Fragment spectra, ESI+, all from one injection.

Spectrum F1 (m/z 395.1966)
{mz[95.086]=2, mz[107.049]=26 C7H7O+, mz[108.052]=2, mz[152.071]=5 C8H10NO2+, mz[229.133]=31 C14H17N2O+, mz[230.137]=5, mz[271.144]=8 C16H19N2O2+, mz[272.123]=3, mz[273.123]=3, mz[288.146]=9, mz[289.154]=100 C16H21N2O3+, mz[290.157]=21, mz[335.175]=3, mz[395.197]=28 precursor}
Result: C23H27N2O4+; most likely C23H26N2O4 as [M+H]+. No structure assigned. Confidence 0.97. Observed at 4.5 min.

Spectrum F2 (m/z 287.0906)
{mz[107.049]=2 C7H7O+, mz[109.101]=2, mz[119.049]=5 C8H7O+, mz[123.044]=2 C7H7O2+, mz[147.044]=57 C9H7O2+, mz[148.048]=6, mz[167.034]=76 C8H7O4+, mz[168.037]=7, mz[185.045]=4, mz[287.091]=100 precursor}
Result: Putatively Sakuranetin (C16H14O5, [M+H]+): COc1cc(O)c2c(c1)OC(c1ccc(O)cc1)CC2=O. Observed at 4.5 min.

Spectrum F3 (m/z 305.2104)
{mz[95.086]=24 C7H11+, mz[107.086]=24 C8H11+, mz[125.096]=56 C8H13O+, mz[135.117]=45 C10H15+, mz[147.117]=59 C11H15+, mz[149.133]=40 C11H17+, mz[153.091]=24 C9H13O2+, mz[159.117]=46 C12H15+, mz[205.123]=23 C13H17O2+, mz[223.133]=100 C13H19O3+ (C6H10 lost), mz[224.137]=17, mz[229.195]=24 C17H25+ (C2H4O3 lost), mz[235.133]=59 C14H19O3+ (C5H10 lost), mz[305.210]=49 precursor}
Result: Composition C19H29O3+; not identified further. Confidence 1.00. Observed at 4.4 min.

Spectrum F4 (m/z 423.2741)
{mz[81.070]=16 C6H9+, mz[93.070]=30 C7H9+, mz[95.085]=32 C7H11+, mz[107.086]=17 C8H11+, mz[145.101]=20 C11H13+, mz[147.117]=17 C11H15+, mz[159.117]=17 C12H15+, mz[341.247]=28 C23H33O2+ (CH6O4 lost), mz[351.232]=17 C24H31O2+ (H8O4 lost), mz[353.247]=27, mz[371.258]=21, mz[389.269]=47, mz[405.264]=100 C24H37O5+ (H2O lost), mz[406.267]=31}
Result: Composition C24H39O6+; not identified further. Confidence 0.97. Observed at 4.3 min.

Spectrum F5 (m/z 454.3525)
{mz[81.070]=56 C6H9+, mz[93.070]=49 C7H9+, mz[95.086]=89 C7H11+, mz[107.087]=48 C8H11+, mz[109.101]=51 C8H13+, mz[119.087]=52, mz[121.101]=66 C9H13+, mz[133.102]=54 C10H13+, mz[145.101]=52 C11H13+, mz[147.117]=55 C11H15+, mz[159.117]=100 C12H15+, mz[163.148]=49 C12H19+, mz[175.148]=49 C13H19+, mz[187.151]=57}
Result: Ion formula probably C26H48NO5+. Confidence 0.88. Observed at 4.3 min.

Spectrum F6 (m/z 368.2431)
{mz[81.070]=7 C6H9+, mz[95.086]=8 C7H11+, mz[107.086]=7 C8H11+, mz[125.096]=8 C8H13O+, mz[135.117]=11 C10H15+, mz[147.117]=9 C11H15+, mz[149.133]=10 C11H17+, mz[223.133]=19 C13H19O3+, mz[287.200]=14 C19H27O2+ (CH7NO3 lost), mz[305.210]=100 C19H29O3+ (CH5NO2 lost), mz[306.214]=26, mz[317.210]=11, mz[351.230]=7, mz[368.244]=9 precursor}
Result: C20H34NO5+; most likely C20H30O5 as [M+NH4]+. No structure assigned. Confidence 0.97. Observed at 4.4 min.

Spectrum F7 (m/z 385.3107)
{mz[60.081]=25, mz[67.055]=21 C5H7+, mz[81.070]=42 C6H9+, mz[83.086]=33 C6H11+, mz[85.028]=24 C4H5O2+, mz[95.086]=100 C7H11+, mz[107.086]=18 C8H11+, mz[109.101]=87 C8H13+, mz[113.096]=23 C7H13O+, mz[159.117]=19 C12H15+, mz[165.164]=21 C12H21+, mz[183.175]=30 C12H23O+, mz[367.298]=33 C26H39O+ (H2O lost), mz[369.242]=27}
Result: Composition C26H41O2+; not identified further. Confidence 1.00. Observed at 4.5 min.

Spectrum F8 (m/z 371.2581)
{mz[107.085]=23 C8H11+, mz[119.086]=23 C9H11+, mz[133.101]=25 C10H13+, mz[145.101]=23 C11H13+, mz[147.117]=24 C11H15+, mz[157.101]=21 C12H13+, mz[159.117]=34 C12H15+, mz[211.148]=23 C16H19+, mz[335.236]=66 C24H31O+ (2 H2O lost), mz[336.240]=21, mz[353.247]=100 C24H33O2+ (H2O lost), mz[354.251]=33, mz[355.262]=34, mz[371.258]=62 precursor}
Result: Composition C24H35O3+; not identified further. Confidence 1.00. Observed at 4.3 min.

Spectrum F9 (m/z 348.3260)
{mz[58.066]=15 C3H8N+, mz[81.070]=1, mz[91.054]=46 C7H7+, mz[92.057]=4, mz[95.086]=1, mz[107.086]=1, mz[109.101]=1, mz[240.269]=1, mz[256.263]=25 C16H34NO+ (C7H8 lost), mz[257.189]=1, mz[257.267]=5, mz[285.184]=1, mz[303.195]=2, mz[348.326]=100 precursor}
Result: C23H42NO+; most likely C23H42NO as [M]+. No structure assigned. Likely class: Benzene and substituted derivatives. Confidence 0.93. Observed at 4.4 min.
Structure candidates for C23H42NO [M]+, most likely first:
  C[N+](C)(CCCCCCCCCCCCCCO)Cc1ccccc1 (in silico) (18%)
  not listed (82%)

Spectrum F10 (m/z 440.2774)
{mz[81.070]=5 C6H9+, mz[86.096]=15 C5H12N+, mz[104.107]=87 C5H14NO+, mz[105.110]=5, mz[107.086]=5 C8H11+, mz[109.101]=6 C8H13+, mz[125.000]=4 C2H6O4P+, mz[149.096]=12 C10H13O+, mz[159.117]=15 C12H15+, mz[184.074]=100 C5H15NO4P+, mz[185.077]=6, mz[195.117]=6 C15H15+, mz[422.267]=6 C20H41NO6P+ (H2O lost), mz[440.277]=17 precursor}
Result: LPC 12:0, C20H42NO7P, [M+H]+; lysophosphatidylcholine by its class-specific fragments. The spectrum gives chain length, not branching or attachment site. Observed at 4.5 min.

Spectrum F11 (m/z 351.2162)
{mz[95.086]=22 C7H11+, mz[107.086]=24 C8H11+, mz[125.096]=26 C8H13O+, mz[135.117]=39 C10H15+, mz[149.133]=41 C11H17+, mz[159.117]=21 C12H15+, mz[223.136]=20, mz[229.195]=30 C17H25+, mz[259.206]=23 C18H27O+ (C2H4O4 lost), mz[287.200]=63 C19H27O2+ (CH2O2 + H2O lost), mz[305.210]=100 C19H29O3+ (CH2O2 lost), mz[306.214]=25, mz[333.205]=20 C20H29O4+ (H2O lost), mz[335.242]=21}
Result: C20H31O5+; most likely C20H30O5 as [M+H]+. No structure assigned. Confidence 0.95. Observed at 4.4 min.

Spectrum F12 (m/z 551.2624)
{mz[81.070]=6 C6H9+, mz[93.071]=4, mz[95.087]=5 C7H11+, mz[107.087]=4, mz[126.023]=4, mz[137.060]=7 C8H9O2+, mz[184.077]=6, mz[453.240]=3, mz[453.298]=100 C27H42NaO4+ (H2O4S lost), mz[454.301]=35, mz[455.320]=5, mz[471.309]=83 C27H44NaO5+ (SO3 lost), mz[472.312]=27, mz[473.324]=4}
Result: C27H44NaO8S+; most likely C27H44O8S as [M+Na]+. No structure assigned. Confidence 0.91. Observed at 4.5 min.

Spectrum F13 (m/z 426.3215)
{mz[107.086]=5 C8H11+, mz[145.101]=6 C11H13+, mz[147.117]=7 C11H15+, mz[159.117]=7 C12H15+, mz[161.132]=7 C12H17+, mz[213.164]=9 C16H21+, mz[245.153]=6, mz[247.169]=6, mz[319.242]=5, mz[337.252]=8 C24H33O+ (H11NO4 lost), mz[355.263]=100 C24H35O2+ (H9NO3 lost), mz[356.266]=34, mz[373.274]=55 C24H37O3+ (2 H2O + NH3 lost), mz[374.277]=19}
Result: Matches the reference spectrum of cholic acid. Formula C24H40O5, ion [M+NH4]+, structure CC(CCC(=O)O)C1CCC2C3C(O)CC4CC(O)CCC4(C)C3CC(O)C12C. Observed at 4.4 min.

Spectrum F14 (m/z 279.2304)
{mz[67.055]=48 C5H7+, mz[69.070]=12 C5H9+, mz[81.070]=61 C6H9+, mz[91.055]=9 C7H7+, mz[93.070]=13 C7H9+, mz[95.086]=58 C7H11+, mz[105.070]=10 C8H9+, mz[107.086]=10 C8H11+, mz[109.101]=28 C8H13+, mz[121.101]=10 C9H13+, mz[123.117]=12 C9H15+, mz[137.133]=9 C10H17+, mz[149.024]=11, mz[279.231]=100 precursor}
Result: Composition C18H31O2+; not identified further. Confidence 1.00. Observed at 4.3 min.

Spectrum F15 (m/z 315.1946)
{mz[109.101]=7 C8H13+, mz[121.101]=5 C9H13+, mz[133.101]=5 C10H13+, mz[145.101]=4 C11H13+, mz[147.081]=100 C10H11O+, mz[148.084]=13, mz[161.096]=4 C11H13O+, mz[163.112]=12 C11H15O+, mz[187.112]=9 C13H15O+, mz[253.195]=8 C19H25+ (CH2O3 lost), mz[269.189]=12 C19H25O+ (CH2O2 lost), mz[271.205]=6 C19H27O+ (CO2 lost), mz[299.200]=6, mz[315.195]=26 precursor}
Result: C20H27O3+; most likely C20H26O3 as [M+H]+. No structure assigned. Confidence 0.76. Observed at 4.3 min.
Structure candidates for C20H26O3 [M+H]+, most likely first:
  CC(C)c1ccc2c(c1)C(=O)CC1C(C)(C(=O)O)CCCC21C (30%)
  C=C(C)c1ccc2c(c1)CCC1C(C)(CCCC1(C)C(=O)O)O2 (4%)
  12-Oxograndiflorenic acid, C=C1CC23CCC4C(C)(C(=O)O)CCCC4(C)C2=CC(=O)C1C3 (3%)
  not listed (63%)

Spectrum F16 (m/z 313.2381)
{mz[71.086]=46 C5H11+, mz[81.070]=40 C6H9+, mz[95.086]=42 C7H11+, mz[99.080]=42 C6H11O+, mz[107.086]=31 C8H11+, mz[109.101]=33 C8H13+, mz[119.086]=35 C9H11+, mz[133.102]=36 C10H13+, mz[141.128]=57 C9H17O+, mz[147.081]=100 C10H11O+, mz[163.112]=46 C11H15O+, mz[269.190]=46, mz[277.216]=61 C18H29O2+ (2 H2O lost), mz[295.226]=91 C18H31O3+ (H2O lost)}
Result: Composition C18H33O4+; not identified further. Confidence 1.00. Observed at 4.3 min.

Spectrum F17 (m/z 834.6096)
{mz[147.117]=5 C11H15+, mz[159.117]=5 C12H15+, mz[161.132]=4 C12H17+, mz[213.164]=4 C16H21+, mz[231.174]=4, mz[247.169]=6 C16H23O2+, mz[261.184]=4, mz[337.252]=5 C24H33O+, mz[355.263]=57 C24H35O2+, mz[356.266]=15, mz[373.274]=100 C24H37O3+, mz[374.277]=28, mz[391.284]=5 C24H39O4+, mz[426.321]=7 C24H44NO5+}
Result: Composition C48H84NO10+; not identified further. Confidence 0.95. Observed at 4.3 min.

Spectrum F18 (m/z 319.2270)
{mz[81.071]=32 C6H9+, mz[95.085]=36 C7H11+, mz[109.101]=50 C8H13+, mz[123.117]=40 C9H15+, mz[133.101]=45 C10H13+, mz[147.117]=55 C11H15+, mz[165.091]=34 C10H13O2+, mz[173.133]=34 C13H17+, mz[187.148]=100 C14H19+, mz[193.122]=33 C12H17O2+, mz[255.210]=59 C19H27+ (CH2O2 + H2O lost), mz[273.225]=62, mz[301.220]=52, mz[319.232]=35}
Result: Composition C20H31O3+; not identified further. Confidence 1.00. Observed at 4.4 min.

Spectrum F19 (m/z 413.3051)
{mz[81.070]=22, mz[95.086]=28 C7H11+, mz[97.101]=21, mz[107.086]=24 C8H11+, mz[109.101]=21 C8H13+, mz[121.101]=19 C9H13+, mz[133.101]=19 C10H13+, mz[145.101]=27 C11H13+, mz[147.117]=22 C11H15+, mz[159.117]=27 C12H15+, mz[161.132]=17 C12H17+, mz[395.295]=44 C27H39O2+ (H2O lost), mz[397.310]=85, mz[413.305]=100 precursor}
Result: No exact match. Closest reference: Latimerol, CC(CCCC(CO)CO)C1CCC2C3C(O)CC4CC(O)CCC4(C)C3CC(O)C12C ([M+H-2H2O]+ 417.3363), shifted by -4.0313 (-H4). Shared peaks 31, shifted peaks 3. That gives C27H41O3+. The scaffold is a hypothesis. Observed at 4.5 min.

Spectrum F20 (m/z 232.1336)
{mz[109.052]=11, mz[113.965]=6, mz[137.084]=100, mz[138.089]=10, mz[186.091]=24 C12H12NO+ (C2H6O lost), mz[188.107]=18 C12H14NO+ (C2H4O lost), mz[189.116]=7, mz[190.125]=7, mz[204.139]=14 C13H18NO+ (CO lost), mz[214.123]=69 C14H16NO+ (H2O lost), mz[215.129]=12, mz[216.102]=10 C13H14NO2+ (CH4 lost), mz[223.116]=7, mz[232.134]=48 precursor}
Result: C14H18NO2+; most likely C14H17NO2 as [M+H]+. No structure assigned. Confidence 0.93. Observed at 4.3 min.
Structure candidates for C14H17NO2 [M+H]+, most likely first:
  3-(4-ethoxyanilino)cyclohex-2-en-1-one, CCOc1ccc(NC2=CC(=O)CCC2)cc1 (10%)
  not listed (90%)

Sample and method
Source: Mus musculus
MS platform: Q-Exactive
Preparation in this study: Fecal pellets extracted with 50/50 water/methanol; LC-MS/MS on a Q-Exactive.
Setting: On counter
Cage: 3
Material: feces
Dose: 8 weeks
Time: collection 11
Genotype: LDLR knockout
Extract: 50/50 water/methanol
Treatment: room air control
Latitude and longitude as deposited: 32.84 N, 117.26 W
Medium: high-fat diet
Data set: Mouse Fecal Metabolites
Accession: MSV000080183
